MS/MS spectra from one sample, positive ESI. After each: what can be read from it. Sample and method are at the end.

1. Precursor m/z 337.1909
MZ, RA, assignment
93.0704, 28, C7H9+
144.0808, 100, C10H10N+ (loss of C11H15NO2)
165.0909, 13, C10H13O2+ (loss of C11H12N2)
173.1079, 8, C11H13N2+ (loss of C10H12O2)
218.0199, 7, 
305.1648, 11, 
337.1946, 25, precursor
-> [M+H]+, C21H24N2O2, CCC1=CC2CN3CCc4c([nH]c5ccccc45)C(C(=O)OC)(C2)C13, Catharanthine [level 2]. (Ibogan-type alkaloids). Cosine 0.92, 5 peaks. Observed at 5.3 min.

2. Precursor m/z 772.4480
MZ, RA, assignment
81.0705, 7, C6H9+
83.0497, 60, C5H7O+
109.0650, 7, C7H9O+
127.0755, 100, C7H11O2+
174.1125, 12, C8H16NO3+
-> Composition C39H66NO14+; not identified further. (p = 1.00). Observed at 5.4 min.

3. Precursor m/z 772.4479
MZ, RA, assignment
55.0548, 3, 
81.0704, 8, C6H9+
83.0497, 59, C5H7O+
109.0651, 8, C7H9O+
127.0755, 100, C7H11O2+
174.1125, 12, C8H16NO3+
-> Composition C39H66NO14+; not identified further. (p = 1.00). Observed at 5.5 min.

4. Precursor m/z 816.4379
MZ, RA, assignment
83.0497, 17, C5H7O+
87.0444, 9, C4H7O2+
88.0760, 6, C4H10NO+
109.0651, 100, C7H9O+
113.0242, 4, C5H5O3+
115.0393, 41, C5H7O3+
127.0755, 10, C7H11O2+
156.1020, 5, C8H14NO2+
174.1124, 37, C8H16NO3+
223.1987, 7, 
303.3053, 4, 
384.8922, 4, 
-> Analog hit: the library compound | COC1C(O)CC(=O)OC(C)C=CC=CCC(=O)C(C)CC(CC=O)C1OC1OC(C)C(OC2CC(C)(O)C(OC(=O)CC(C)C)C(C)O2)C(N(C)C)C1O | [M+H]+ | delta +31.9898 | +O2. Likely C40H65NO16, observed as [M+H]+. Reads as two more oxygens. The scaffold is a hypothesis. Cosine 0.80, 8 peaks. Observed at 5.5 min.

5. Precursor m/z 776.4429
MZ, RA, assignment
81.0704, 3, 
83.0497, 26, C5H7O+
88.0761, 7, C4H10NO+
98.0965, 4, C6H12N+
109.0651, 100, C7H9O+
116.0709, 5, C5H10NO2+
132.1019, 5, C6H14NO2+
156.1017, 4, C8H14NO2+
174.1126, 48, C8H16NO3+
201.1118, 10, C10H17O4+
-> Composition C38H66NO15+; not identified further. (p = 0.99). Observed at 5.5 min.

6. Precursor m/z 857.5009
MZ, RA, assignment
83.0495, 27, C5H7O+
88.0762, 17, C4H10NO+
98.0963, 9, C6H12N+
101.0604, 32, C5H9O2+
116.0707, 10, C5H10NO2+
127.0759, 12, C7H11O2+
145.0857, 11, C7H13O3+
156.1017, 23, C8H14NO2+
174.1126, 100, C8H16NO3+
420.8936, 6, 
-> Composition C43H73N2O15+; not identified further. Class: Organooxygen compounds. (p = 0.99). Observed at 5.5 min.

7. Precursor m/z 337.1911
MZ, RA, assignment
93.0704, 27, C7H9+
133.0641, 4, C9H9O+
144.0808, 100, C10H10N+ (loss of C11H15NO2)
165.0918, 11, C10H13O2+ (loss of C11H12N2)
173.1071, 7, C11H13N2+ (loss of C10H12O2)
303.3382, 4, 
305.1649, 10, C20H21N2O+ (loss of CH4O)
337.1941, 22, precursor
-> Catharanthine, C21H24N2O2, [M+H]+, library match (level 2). SMILES CCC1=CC2CN3CCc4c([nH]c5ccccc45)C(C(=O)OC)(C2)C13. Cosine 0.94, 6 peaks. Observed at 5.5 min.

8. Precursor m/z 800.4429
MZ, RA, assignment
57.0344, 4, 
83.0497, 22, C5H7O+
88.0763, 6, C4H10NO+
98.0969, 4, 
109.0651, 100, C7H9O+
116.0710, 4, 
156.1027, 5, C8H14NO2+
174.1125, 41, C8H16NO3+
201.1123, 4, C10H17O4+
218.9317, 8, 
-> Composition C40H66NO15+; not identified further. Class: Carboxylic acids and derivatives. (p = 1.00). Observed at 5.7 min.

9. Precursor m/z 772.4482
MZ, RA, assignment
71.0498, 7, C4H7O+
83.0497, 25, C5H7O+
88.0762, 6, C4H10NO+
109.0652, 100, C7H9O+
116.0711, 4, C5H10NO2+
156.1021, 4, C8H14NO2+
174.1125, 37, C8H16NO3+
215.1286, 8, C11H19O4+
-> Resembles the [M+H]+ spectrum of Turimycin H-5 (COC1C(O)CC(=O)OC(C)CC=CC=CC(O)C(C)CC(CC=O)C1OC1OC(C)C(OC2CC(C)(O)C(OC(=O)CC(C)C)C(C)O2)C(N(C)C)C1O, m/z 786.4634); the precursor differs by -CH2. Likely C39H65NO14, observed as [M+H]+. Reads as one CH2 fewer (demethylated form or lower homolog). Observed at 5.7 min.

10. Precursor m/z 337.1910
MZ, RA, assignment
84.0879, 3, 
93.0704, 23, C7H9+
133.0645, 4, C9H9O+
144.0808, 100, C10H10N+ (loss of C11H15NO2)
165.0910, 12, C10H13O2+ (loss of C11H12N2)
173.1073, 7, C11H13N2+ (loss of C10H12O2)
246.2293, 3, 
305.1647, 7, 
337.1942, 19, precursor
-> Putatively Catharanthine (C21H24N2O2, [M+H]+): CCC1=CC2CN3CCc4c([nH]c5ccccc45)C(C(=O)OC)(C2)C13 A positional isomer or stereoisomer could give the same spectrum. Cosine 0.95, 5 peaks. Observed at 5.7 min.

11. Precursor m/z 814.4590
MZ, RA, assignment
81.0703, 7, C6H9+
83.0497, 83, C5H7O+
85.0285, 5, C4H5O2+
98.0962, 7, C6H12N+
101.0599, 7, 
109.0647, 10, C7H9O+
116.0707, 7, 
127.0755, 100, C7H11O2+
174.1128, 28, C8H16NO3+
472.4763, 5, 
484.5864, 5, 
532.0372, 5, 
-> Putatively midecamycin (C41H67NO15, [M+H]+): CCC(=O)OC1CC(=O)OC(C)CC=CC=CC(O)C(C)CC(CC=O)C(OC2OC(C)C(OC3CC(C)(O)C(OC(=O)CC)C(C)O3)C(N(C)C)C2O)C1OC. (Organic oxygen compounds > Organooxygen compounds). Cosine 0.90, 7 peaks. Observed at 5.8 min.

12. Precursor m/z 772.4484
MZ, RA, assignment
71.0498, 8, C4H7O+
81.0704, 4, C6H9+
83.0497, 24, C5H7O+
88.0762, 6, C4H10NO+
98.0968, 4, C6H12N+
109.0651, 100, C7H9O+
116.0709, 3, C5H10NO2+
156.1021, 5, C8H14NO2+
174.1125, 41, C8H16NO3+
215.1279, 7, C11H19O4+
-> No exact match. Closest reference: Turimycin H-5, COC1C(O)CC(=O)OC(C)CC=CC=CC(O)C(C)CC(CC=O)C1OC1OC(C)C(OC2CC(C)(O)C(OC(=O)CC(C)C)C(C)O2)C(N(C)C)C1O ([M+H]+ 786.4634), shifted by -14.0157 (-CH2). Likely C39H65NO14, observed as [M+H]+. Probably one CH2 fewer (demethylated form or lower homolog); the site is not known. Observed at 5.8 min.

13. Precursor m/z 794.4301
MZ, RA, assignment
83.0496, 5, C5H7O+
88.0769, 2, 
98.0973, 3, C6H12N+
109.0650, 11, C7H9O+
114.0915, 2, C6H12NO+
237.1109, 3, C11H18NaO4+
300.0123, 2, 
303.3206, 3, 
324.1826, 2, 
359.1840, 2, C19H28NaO5+
389.1926, 10, 
407.2036, 10, C20H32NaO7+
410.2131, 2, C28H28NO2+
435.1959, 2, C30H27O3+
461.2117, 4, 
517.2427, 3, C26H38NaO9+
535.2549, 7, C28H39O10+
562.2966, 15, 
580.3093, 31, C28H47NNaO10+
706.3737, 2, 
749.3721, 5, C37H58NaO14+ (loss of C2H7N)
794.4296, 100, precursor
-> C39H65NNaO14+; most likely C39H65NO14 as [M+Na]+. No structure assigned. (p = 0.98). Observed at 5.8 min.
Candidates for C39H65NO14 [M+Na]+, with the chance of each: Leucomycin A5, CCCC(=O)OC1C(C)OC(OC2C(C)OC(OC3C(CC=O)CC(C)C(O)C=CC=CCC(C)OC(=O)CC(O)C3OC)C(O)C2N(C)C)CC1(C)O, p=0.47 | CCCC(=O)OC1(C)CC(OC2C(C)OC(OC3C(CC=O)CC(C)C(O)C=CC=CCC(C)OC(=O)CC(O)C3OC)C(O)C2N(C)C)OC(C)C1O, p=0.03 | COC1C(O)CC(=O)OC(C)CC=CC=CC(O)C(C)CC(CC=O)C1OC1OC(C)C(OC2CC(C)(O)C(OC(=O)C(C)C)C(C)O2)C(N(C)C)C1O (in silico), p=0.03 | something else, p=0.47

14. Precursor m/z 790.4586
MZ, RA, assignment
71.0498, 8, C4H7O+
81.0704, 3, 
83.0497, 27, C5H7O+
88.0762, 10, C4H10NO+
98.0967, 5, C6H12N+
109.0651, 100, C7H9O+
116.0710, 4, 
132.1023, 5, C6H14NO2+
156.1026, 6, C8H14NO2+
174.1125, 47, C8H16NO3+
215.1278, 11, C11H19O4+
-> Composition C39H68NO15+; not identified further. Class: Fatty Acyls. (p = 0.99). Observed at 5.8 min.

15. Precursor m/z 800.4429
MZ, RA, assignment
81.0703, 4, C6H9+
83.0496, 25, C5H7O+
87.0442, 4, 
88.0762, 8, C4H10NO+
94.0681, 3, 
98.0967, 4, 
109.0651, 100, C7H9O+
114.0917, 4, C6H12NO+
160.0970, 16, C7H14NO3+
174.1127, 29, C8H16NO3+
215.1272, 5, C11H19O4+
223.9446, 6, 
-> Composition C40H66NO15+; not identified further. Class: Carboxylic acids and derivatives. (p = 1.00). Observed at 5.8 min.

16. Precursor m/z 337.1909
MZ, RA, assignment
53.8951, 5, 
93.0704, 24, C7H9+
144.0808, 100, C10H10N+ (loss of C11H15NO2)
165.0913, 14, C10H13O2+ (loss of C11H12N2)
173.1082, 6, C11H13N2+ (loss of C10H12O2)
218.0351, 11, 
218.0601, 9, 
249.7481, 5, 
295.7214, 5, 
303.3347, 7, 
305.1644, 10, C20H21N2O+ (loss of CH4O)
319.1918, 5, 
320.9189, 6, 
337.1956, 16, 
-> Composition C21H25N2O2+; not identified further. Class: Ibogan-type alkaloids. (p = 1.00). Observed at 5.8 min.

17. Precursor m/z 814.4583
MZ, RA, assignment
71.0498, 4, C4H7O+
81.0707, 7, C6H9+
83.0496, 62, C5H7O+
101.0603, 5, 
109.0653, 10, C7H9O+
119.9760, 3, 
127.0755, 100, C7H11O2+
156.1023, 4, C8H14NO2+
174.1123, 28, C8H16NO3+
218.1425, 5, 
218.1681, 11, 
225.0187, 4, 
344.3395, 3, 
437.1514, 3, 
505.8177, 3, 
512.5740, 3, 
542.9805, 3, 
587.0941, 4, 
-> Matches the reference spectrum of midecamycin. Formula C41H67NO15, ion [M+H]+, structure CC1CC(CC=O)C(OC2OC(C)C(OC3CC(C)(O)C(OC(=O)CC)C(C)O3)C(N(C)C)C2O)C(OC)C(OC(=O)CC)CC(=O)OC(C)CC=CC=CC1O. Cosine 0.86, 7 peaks. Observed at 5.9 min.

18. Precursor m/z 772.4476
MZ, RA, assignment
71.0498, 8, C4H7O+
81.0704, 3, C6H9+
83.0497, 24, C5H7O+
88.0762, 7, C4H10NO+
98.0968, 4, C6H12N+
109.0651, 100, C7H9O+
116.0709, 4, C5H10NO2+
156.1019, 5, C8H14NO2+
174.1125, 43, C8H16NO3+
215.1279, 8, C11H19O4+
-> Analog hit: Turimycin H-5 | COC1C(O)CC(=O)OC(C)CC=CC=CC(O)C(C)CC(CC=O)C1OC1OC(C)C(OC2CC(C)(O)C(OC(=O)CC(C)C)C(C)O2)C(N(C)C)C1O | [M+H]+ | delta -14.0157 | -CH2. Formula C39H65NO14, [M+H]+. Likely change: one CH2 fewer (demethylated form or lower homolog). Observed at 6.0 min.

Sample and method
MS platform: Q Exactive HF
Study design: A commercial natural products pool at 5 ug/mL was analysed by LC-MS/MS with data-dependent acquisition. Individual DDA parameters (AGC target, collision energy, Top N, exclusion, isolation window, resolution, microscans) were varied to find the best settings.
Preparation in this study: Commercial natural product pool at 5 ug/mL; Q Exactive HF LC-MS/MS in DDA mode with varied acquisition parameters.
Method: DDA, Top 10
Material: commercial natural products pool
Dose: 5 ug/mL
Title: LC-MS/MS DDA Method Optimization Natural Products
Tags: Natural compounds, Parameters, DDA
